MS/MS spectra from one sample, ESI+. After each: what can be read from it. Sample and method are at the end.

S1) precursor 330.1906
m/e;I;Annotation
151.075;100;C9H11O2+
330.192;60;C16H28NO6+ precursor
123.080;31;C8H11O+
85.029;28;C4H5O2+
60.081;9;C3H10N+
116.107;7;C6H14NO+
237.908;6;
90.976;6;
208.833;5;
215.831;5;
56.927;4;
Result: Ion formula C16H28NO6+; adduct and structure open. Class: Fatty Acyls. (p = 1.00). Observed at 2.5 min.

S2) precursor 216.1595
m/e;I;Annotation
95.085;100;C7H11+
157.026;32;
123.081;18;C8H11O+ (loss of C3H11NO2)
84.960;18;
144.081;15;
141.091;12;C8H13O2+ (loss of C3H9NO)
97.065;6;C6H9O+
102.970;6;
189.043;5;
76.039;5;C2H6NO2+
165.007;5;
159.102;4;C8H15O3+ (loss of C3H7N)
80.948;4;
96.089;4;
183.184;3;
83.086;3;
87.887;3;
74.097;3;
56.965;3;
80.061;3;
Result: Ion formula C11H22NO3+; adduct and structure open. (p = 0.97). Observed at 1.6 min.

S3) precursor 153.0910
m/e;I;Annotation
109.065;100;C7H9O+ (loss of C2H4O)
111.080;83;C7H11O+ (loss of C2H2O)
59.073;41;
58.066;27;
111.968;14;
153.091;10;C9H13O2+ precursor
130.017;8;
93.070;7;C7H9+ (loss of C2H4O2)
70.942;7;
129.979;4;
140.034;3;
112.084;3;
83.049;3;
148.027;3;
95.049;3;
110.068;3;
124.076;3;
110.061;2;
107.049;2;
60.077;2;
111.044;2;
125.059;2;
102.022;2;
107.001;2;
136.076;2;
81.070;2;
84.959;2;
125.097;2;
88.953;2;
107.085;2;
75.995;1;
65.999;1;
51.039;1;
Result: Ion formula C9H13O2+; adduct and structure open. (p = 0.99). Observed at 1.5 min.
Ranked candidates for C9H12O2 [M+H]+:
  Cc1ccc(C(C)CC=O)o1 0.26
  something else 0.74
